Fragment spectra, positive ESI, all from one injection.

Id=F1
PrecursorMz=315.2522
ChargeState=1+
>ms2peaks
81.0707 ... 19
85.0650 ... 5 <C5H9O+>
93.0705 ... 5 <C7H9+>
95.0856 ... 21 <C7H11+>
97.1011 ... 8 <C7H13+>
109.1017 ... 13 <C8H13+>
121.1013 ... 8 <C9H13+>
123.1167 ... 18 <C9H15+>
133.1012 ... 5 <C10H13+>
135.1159 ... 6 <C10H15+>
137.1330 ... 10 <C10H17+>
151.1480 ... 4 <C11H19+>
155.1063 ... 10 <C9H15O2+>
159.1360 ... 4
161.1323 ... 7 <C12H17+>
163.1495 ... 4
165.1273 ... 5 <C11H17O+>
173.1204 ... 9
179.1442 ... 6
209.1528 ... 4
243.2109 ... 11 <C18H27+ loss of H8O4>
261.2206 ... 25 <C18H29O+ loss of 3 H2O>
262.2228 ... 5
279.2310 ... 100 <C18H31O2+ loss of 2 H2O>
280.2336 ... 15
297.2421 ... 29 <C18H33O3+ loss of H2O>
298.2471 ... 10
315.2511 ... 5 <precursor>
Result: Composition C18H35O4+; not identified further. It comes off at 5.8 min.

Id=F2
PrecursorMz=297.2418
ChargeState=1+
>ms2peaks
81.0700 ... 47 <C6H9+>
83.0844 ... 8 <C6H11+>
95.0848 ... 23 <C7H11+>
97.1015 ... 7 <C7H13+>
109.1017 ... 24 <C8H13+>
111.0796 ... 7 <C7H11O+>
121.0997 ... 8
133.1001 ... 7 <C10H13+>
135.0758 ... 7
135.1153 ... 10
137.1300 ... 10
145.0994 ... 7
147.1152 ... 6
149.1339 ... 9
151.1102 ... 6
153.1309 ... 6
161.1311 ... 9 <C12H17+>
163.1497 ... 10
165.1277 ... 11 <C11H17O+>
179.1443 ... 17
187.1456 ... 8
243.2089 ... 9 <C18H27+ loss of 3 H2O>
251.2303 ... 8
261.2202 ... 23 <C18H29O+ loss of 2 H2O>
262.2210 ... 12
279.2309 ... 100 <C18H31O2+ loss of H2O>
280.2322 ... 27
297.2408 ... 55 <precursor>
Result: Composition C18H33O3+; not identified further. It comes off at 5.8 min.

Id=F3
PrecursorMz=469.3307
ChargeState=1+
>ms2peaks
95.0848 ... 11 <C7H11+>
109.0982 ... 8
121.1014 ... 8 <C9H13+>
123.1145 ... 8
133.1009 ... 18 <C10H13+>
135.1171 ... 19 <C10H15+>
145.0988 ... 9
147.1166 ... 8 <C11H15+>
149.1347 ... 12
159.1158 ... 15 <C12H15+>
161.1317 ... 16 <C12H17+>
171.1183 ... 11
173.1315 ... 25 <C13H17+>
187.1469 ... 13 <C14H19+>
189.1613 ... 14
191.1780 ... 20 <C14H23+>
203.1785 ... 29 <C15H23+>
204.1865 ... 9 <C15H24+•>
205.1202 ... 10
205.1942 ... 12 <C15H25+>
217.1928 ... 14
219.1386 ... 18
245.1556 ... 10
265.1447 ... 15
277.1796 ... 11 <C17H25O3+>
287.2359 ... 10 <C20H31O+>
453.3335 ... 12
469.3292 ... 100 <precursor>
Result: Composition C30H45O4+; not identified further. Likely class: Prenol lipids. It comes off at 5.9 min.

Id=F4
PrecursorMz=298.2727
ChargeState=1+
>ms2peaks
79.0560 ... 13
109.1006 ... 7 <C8H13+>
137.1321 ... 12 <C10H17+>
147.1182 ... 7
163.0503 ... 8
165.0735 ... 7
166.0789 ... 8
188.1069 ... 7
211.0333 ... 6
232.1371 ... 8
239.2366 ... 8 <C16H31O+ loss of C2H5NO>
241.0685 ... 6
250.1614 ... 7
250.2559 ... 6
253.1395 ... 7
253.1910 ... 7
256.1512 ... 8
258.0074 ... 13
262.1282 ... 8
262.2524 ... 14 <C18H32N+ loss of 2 H2O>
275.2617 ... 7
280.2620 ... 100 <C18H34NO+ loss of H2O>
281.2602 ... 18
282.2776 ... 17
284.1407 ... 7
286.2377 ... 7
288.8482 ... 7
291.1823 ... 6
Result: Composition C18H36NO2+; not identified further. It comes off at 6.2 min.

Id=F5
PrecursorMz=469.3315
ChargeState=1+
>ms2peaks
95.0858 ... 10 <C7H11+>
111.0793 ... 9 <C7H11O+>
119.0855 ... 9 <C9H11+>
123.1161 ... 7 <C9H15+>
133.1015 ... 6 <C10H13+>
135.1162 ... 9 <C10H15+>
145.0994 ... 10
149.1319 ... 9 <C11H17+>
159.1157 ... 6 <C12H15+>
163.1477 ... 8 <C12H19+>
171.1147 ... 10
173.1332 ... 10
177.1644 ... 6
185.1320 ... 11 <C14H17+>
189.1628 ... 6 <C14H21+>
201.1642 ... 5 <C15H21+>
203.1426 ... 6 <C14H19O+>
207.1784 ... 8
213.1653 ... 6
233.1895 ... 6 <C16H25O+>
275.1651 ... 20
289.1806 ... 7
303.1934 ... 11 <C19H27O3+>
329.2139 ... 7
439.3203 ... 8 <C29H43O3+ loss of CH2O>
451.3204 ... 34 <C30H43O3+ loss of H2O>
452.3209 ... 6
469.3323 ... 100 <precursor>
Result: Composition C30H45O4+; not identified further. It comes off at 6.3 min.

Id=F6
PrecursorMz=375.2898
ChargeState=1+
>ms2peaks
81.0708 ... 5
121.1085 ... 7
129.0996 ... 5
133.0998 ... 14
135.1116 ... 8
137.0910 ... 4
143.0847 ... 4 <C11H11+>
147.1159 ... 7 <C11H15+>
149.1311 ... 8 <C11H17+>
154.1196 ... 6
161.1318 ... 6 <C12H17+>
177.1314 ... 5
190.1660 ... 8
193.1238 ... 7
195.1425 ... 7
215.1758 ... 10
223.1112 ... 5
247.1680 ... 6 <C16H23O2+>
261.1892 ... 9
275.2017 ... 11
331.2142 ... 5
339.2752 ... 6
357.2770 ... 100 <C24H37O2+ loss of H2O>
358.2850 ... 14 <C24H38O2+•>
359.1836 ... 8
361.2199 ... 4
373.3119 ... 8
373.7021 ... 5
Result: Composition C24H39O3+; not identified further. It comes off at 6.3 min.

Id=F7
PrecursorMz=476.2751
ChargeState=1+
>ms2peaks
117.0674 ... 7
133.1012 ... 12 <C10H13+>
149.1283 ... 12
167.0754 ... 7
177.0898 ... 7 <C11H13O2+>
179.1263 ... 9 <C8H19O4+>
187.1372 ... 7
203.1416 ... 7 <C14H19O+>
205.1918 ... 11
216.0615 ... 13 <C5H15NO6P+>
261.2306 ... 12
304.2591 ... 21
335.2572 ... 45 <C21H35O3+>
336.2571 ... 24
393.9619 ... 7
413.3477 ... 7
415.2071 ... 11
437.1882 ... 7
441.3741 ... 10
456.3217 ... 11
458.2639 ... 22 <C23H41NO6P+ loss of H2O>
459.2621 ... 9
473.2735 ... 9
473.3338 ... 15
474.2590 ... 9
474.3128 ... 9
474.3445 ... 9
476.2778 ... 100 <precursor>
Result: [M+H]+ of LPE 18:3, C23H42NO7P (rule-based lipid annotation). It comes off at 6.4 min.

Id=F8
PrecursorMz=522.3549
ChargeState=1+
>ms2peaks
124.9997 ... 7 <C2H6O4P+>
184.0732 ... 100 <C5H15NO4P+>
185.0756 ... 6
522.3563 ... 51 <precursor>
Result: Composition C26H53NO7P+; not identified further. It comes off at 7.3 min.

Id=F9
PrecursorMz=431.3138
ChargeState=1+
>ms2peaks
85.0654 ... 4 <C5H9O+>
113.0598 ... 6 <C6H9O2+>
119.0842 ... 3
121.1004 ... 6 <C9H13+>
133.0985 ... 6
147.1175 ... 8
157.1020 ... 15
159.1151 ... 5
171.1185 ... 8
174.1359 ... 4
175.1136 ... 10
183.1171 ... 3
197.1318 ... 5 <C15H17+>
253.1933 ... 43 <C19H25+>
254.2019 ... 5
271.2045 ... 90 <C19H27O+>
272.2051 ... 14
273.2171 ... 3
337.2019 ... 4
337.2703 ... 4
353.1776 ... 3
355.2121 ... 6
356.2737 ... 4
413.3053 ... 62 <C27H41O3+ loss of H2O>
414.3117 ... 9 <C27H42O3+•>
415.3159 ... 6
429.2650 ... 5
431.3152 ... 100 <precursor>
Result: C27H43O4+; most likely C27H42O4 as [M+H]+. No structure assigned. Likely class: Steroids and steroid derivatives. It comes off at 7.4 min.

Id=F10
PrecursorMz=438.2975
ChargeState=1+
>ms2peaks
140.0676 ... 1
142.0251 ... 2 <C2H9NO4P+>
155.0103 ... 2 <C3H8O5P+>
198.0507 ... 2
266.2838 ... 27 <C18H36N+>
267.2884 ... 4
284.2941 ... 7 <C18H38NO+>
285.2964 ... 2
364.2596 ... 2 <C18H39NO4P+ loss of C3H6O2>
395.2517 ... 2
420.2861 ... 5 <C21H43NO5P+ loss of H2O>
421.2901 ... 1
438.2972 ... 100 <precursor>
Result: C21H44NO6P, [M+H]+: LPE O-16:1 or an isomer (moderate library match). The chain is known only by its carbons and double bonds. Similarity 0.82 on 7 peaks. It comes off at 7.4 min.

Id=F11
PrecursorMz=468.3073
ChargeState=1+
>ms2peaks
98.9823 ... 10
104.1082 ... 9
149.1180 ... 5
155.0100 ... 16 <C3H8O5P+>
159.1166 ... 5 <C12H15+>
173.0211 ... 9 <C3H10O6P+>
184.0783 ... 8
192.8302 ... 5
201.1594 ... 6
210.9656 ... 7
296.2944 ... 17 <C19H38NO+>
297.2915 ... 8
313.2756 ... 27
314.2896 ... 9
327.2890 ... 100 <C20H39O3+>
328.2910 ... 32
338.3419 ... 5
379.1034 ... 6
407.2660 ... 10
407.3528 ... 6
424.2228 ... 6
438.8439 ... 5
449.2673 ... 11
450.2930 ... 31
457.7605 ... 6
466.3603 ... 13
466.4094 ... 6
468.3069 ... 91 <precursor>
Result: Composition C22H47NO7P+; not identified further. Likely class: Glycerophospholipids. It comes off at 7.5 min.

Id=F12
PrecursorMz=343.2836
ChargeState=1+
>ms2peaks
81.0695 ... 28 <C6H9+>
83.0852 ... 7 <C6H11+>
95.0858 ... 45 <C7H11+>
107.0875 ... 8
109.1002 ... 30 <C8H13+>
121.0995 ... 17
123.1170 ... 24 <C9H15+>
133.1011 ... 7 <C10H13+>
135.1158 ... 15 <C10H15+>
137.1314 ... 16 <C10H17+>
145.1020 ... 8
147.1158 ... 11 <C11H15+>
149.1333 ... 8
155.1052 ... 10
161.1329 ... 10 <C12H17+>
165.1278 ... 10 <C11H17O+>
173.1175 ... 13 <C9H17O3+>
201.1481 ... 11 <C11H21O3+>
243.2085 ... 11
261.2203 ... 38 <C18H29O+ loss of C2H10O3>
262.2226 ... 7
279.2320 ... 100 <C18H31O2+ loss of C2H8O2>
280.2331 ... 18
297.2417 ... 22 <C18H33O3+ loss of C2H6O>
307.2624 ... 12 <C20H35O2+ loss of 2 H2O>
325.2744 ... 21 <C20H37O3+ loss of H2O>
326.2747 ... 8
343.2811 ... 16 <precursor>
Result: Composition C20H39O4+; not identified further. It comes off at 7.6 min.

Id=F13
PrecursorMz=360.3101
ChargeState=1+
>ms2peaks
81.0698 ... 18 <C6H9+>
83.0845 ... 7 <C6H11+>
93.0696 ... 7 <C7H9+>
95.0859 ... 35 <C7H11+>
109.1010 ... 20 <C8H13+>
121.1012 ... 13 <C9H13+>
123.1164 ... 25 <C9H15+>
133.0995 ... 8
137.1319 ... 12 <C10H17+>
139.1122 ... 11 <C9H15O+>
147.1158 ... 7 <C11H15+>
149.1319 ... 10 <C11H17+>
155.1015 ... 7
159.1157 ... 7 <C12H15+>
161.1306 ... 10
173.1177 ... 11 <C9H17O3+>
179.1440 ... 6
185.1542 ... 11
201.1485 ... 14 <C11H21O3+>
243.2069 ... 9
261.2205 ... 43 <C18H29O+ loss of C2H13NO3>
279.2306 ... 100 <C18H31O2+ loss of C2H11NO2>
280.2328 ... 9
297.2421 ... 40 <C18H33O3+ loss of C2H9NO>
307.2586 ... 11
325.2730 ... 42 <C20H37O3+ loss of H2O + NH3>
326.2775 ... 13
343.2844 ... 14 <C20H39O4+ loss of NH3>
Result: C20H42NO4+; most likely C20H38O4 as [M+NH4]+. No structure assigned. Likely class: Fatty Acyls. It comes off at 7.6 min.

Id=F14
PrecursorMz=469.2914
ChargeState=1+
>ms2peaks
95.0841 ... 4
97.0987 ... 3
98.9839 ... 19 <H4O4P+>
155.0097 ... 100 <C3H8O5P+>
173.0202 ... 26 <C3H10O6P+>
221.2269 ... 6 <C16H29+>
229.0459 ... 73 <C6H14O7P+>
297.2767 ... 7 <C19H37O2+>
395.2540 ... 17 <C19H40O6P+ loss of C3H6O2>
469.2912 ... 84 <precursor>
Result: Lipid LPG O-16:1 (C22H45O8P, [M+H]+); chains and positions are not fixed. It comes off at 7.8 min.

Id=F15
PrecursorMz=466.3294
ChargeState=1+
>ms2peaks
142.0277 ... 1
155.0106 ... 3 <C3H8O5P+>
198.0510 ... 1 <C5H13NO5P+>
294.3150 ... 28 <C20H40N+>
295.3199 ... 6
312.3254 ... 9 <C20H42NO+>
313.3300 ... 2
392.2934 ... 2 <C20H43NO4P+ loss of C3H6O2>
423.2867 ... 2 <C21H44O6P+ loss of C2H5N>
448.3183 ... 4 <C23H47NO5P+ loss of H2O>
449.3228 ... 1
466.3297 ... 100 <precursor>
Result: C23H49NO6P+; most likely C23H48NO6P as [M+H]+. No structure assigned. Likely class: Glycerophospholipids. It comes off at 8.3 min.
Candidates for C23H48NO6P [M+H]+, with the chance of each: CCCCCCCCC=CCCCCCCCCNCCOP(=O)(O)OCC(O)CO (in silico) (0.09); other (0.91)

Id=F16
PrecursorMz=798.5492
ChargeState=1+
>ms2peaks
308.2964 ... 5
326.3042 ... 8 <C20H40NO2+>
339.2470 ... 8
520.5048 ... 4 <C34H66NO2+>
538.5206 ... 100 <C34H68NO3+>
539.5238 ... 33
540.5259 ... 6
556.5295 ... 3
636.5045 ... 4
794.4967 ... 5
798.5486 ... 14 <precursor>
Result: C40H81NO12P+; most likely C40H80NO12P as [M+H]+. No structure assigned. It comes off at 8.6 min.

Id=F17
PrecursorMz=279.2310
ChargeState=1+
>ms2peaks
81.0700 ... 11 <C6H9+>
83.0863 ... 2 <C6H11+>
93.0692 ... 2 <C7H9+>
95.0849 ... 15 <C7H11+>
96.0887 ... 2
97.1002 ... 2 <C7H13+>
107.0848 ... 2 <C8H11+>
109.1002 ... 12 <C8H13+>
110.1050 ... 2
121.1003 ... 4 <C9H13+>
123.1164 ... 13 <C9H15+>
131.0844 ... 2 <C10H11+>
133.0980 ... 3
135.0753 ... 2
135.1151 ... 2
137.1302 ... 3
138.1367 ... 2
147.1211 ... 2
151.1514 ... 2
173.1348 ... 3
175.1479 ... 2 <C13H19+>
179.1355 ... 3
183.1385 ... 2
209.1534 ... 3 <C13H21O2+ loss of C5H10>
223.1691 ... 7 <C14H23O2+ loss of C4H8>
237.1815 ... 4
261.2203 ... 4 <C18H29O+ loss of H2O>
279.2317 ... 100 <precursor>
Result: Composition C18H31O2+; not identified further. It comes off at 8.9 min.

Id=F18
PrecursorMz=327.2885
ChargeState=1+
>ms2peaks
81.0698 ... 24 <C6H9+>
83.0855 ... 26 <C6H11+>
95.0851 ... 20 <C7H11+>
97.1011 ... 38 <C7H13+>
109.1013 ... 20 <C8H13+>
111.1169 ... 24 <C8H15+>
121.1004 ... 19 <C9H13+>
123.1159 ... 18 <C9H15+>
125.1315 ... 14 <C9H17+>
133.1005 ... 10 <C10H13+>
135.1171 ... 16 <C10H15+>
147.1162 ... 15 <C11H15+>
149.1323 ... 22 <C11H17+>
151.1110 ... 11 <C10H15O+>
161.1327 ... 12 <C12H17+>
163.1468 ... 14 <C12H19+>
167.1430 ... 9 <C11H19O+>
175.1464 ... 10
181.1576 ... 12 <C12H21O+>
193.1581 ... 11
245.2254 ... 41 <C18H29+ loss of C2H10O3>
246.2287 ... 9
263.2368 ... 100 <C18H31O+ loss of C2H8O2>
264.2384 ... 18
281.2466 ... 95 <C18H33O2+ loss of C2H6O>
282.2501 ... 17
309.2780 ... 13 <C20H37O2+ loss of H2O>
327.2902 ... 42 <precursor>
Result: Level 3: related to FA 18:2 ethyl ester, with +H2O (+18.0106 Da). (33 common, 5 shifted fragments) That gives C20H39O3+. Suggests water added: a hydrated form, or a less dehydrated ion of the same compound. The formula is firmer than the structure. It comes off at 9.3 min.

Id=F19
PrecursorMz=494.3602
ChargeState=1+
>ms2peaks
137.0619 ... 1
142.0266 ... 1
155.0093 ... 6 <C3H8O5P+>
198.0547 ... 3
229.0487 ... 3
247.9877 ... 1
283.1743 ... 3
319.0812 ... 1
322.3460 ... 42 <C22H44N+>
323.3459 ... 6
323.8359 ... 1
326.2404 ... 1
331.2883 ... 1
337.3410 ... 1
340.3562 ... 11 <C22H46NO+>
341.3582 ... 1
350.2529 ... 1
355.3642 ... 2
420.3277 ... 4
451.0335 ... 2
451.3098 ... 1
453.3329 ... 5
476.3491 ... 7 <C25H51NO5P+ loss of H2O>
477.3098 ... 1
494.3590 ... 100 <precursor>
Result: Tentative: LPE O-20:1 (C25H52NO6P, [M+H]+). Double-bond position and branching are not determined. (ether lysophosphatidylethanolamine). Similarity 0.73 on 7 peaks. It comes off at 9.3 min.

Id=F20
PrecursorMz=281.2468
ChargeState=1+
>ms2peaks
81.0702 ... 14 <C6H9+>
83.0854 ... 42 <C6H11+>
93.0697 ... 11 <C7H9+>
97.1008 ... 42 <C7H13+>
109.1006 ... 13 <C8H13+>
111.1156 ... 41 <C8H15+>
121.1018 ... 13 <C9H13+>
125.1323 ... 19 <C9H17+>
135.1168 ... 11 <C10H15+>
139.1480 ... 16 <C10H19+>
147.1147 ... 10
149.1302 ... 11
151.1121 ... 16 <C10H15O+>
165.1281 ... 13
165.1641 ... 11 <C12H21+>
167.1409 ... 16
175.1476 ... 10
179.1428 ... 18 <C12H19O+>
185.1549 ... 11
189.1649 ... 16
193.1572 ... 17 <C13H21O+ loss of C5H12O>
207.1746 ... 14 <C14H23O+ loss of C4H10O>
225.1850 ... 15 <C14H25O2+ loss of C4H8>
245.2252 ... 58 <C18H29+ loss of 2 H2O>
246.2298 ... 12
263.2366 ... 100 <C18H31O+ loss of H2O>
264.2426 ... 18
281.2459 ... 60 <precursor>
Result: Composition C18H33O2+; not identified further. Likely class: Fatty Acyls. It comes off at 9.5 min.

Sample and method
Species: Mus musculus
Acquired on: Bruker impact HD (Q-TOF)
Time: embryonic day 17.5
Material: feces
Title: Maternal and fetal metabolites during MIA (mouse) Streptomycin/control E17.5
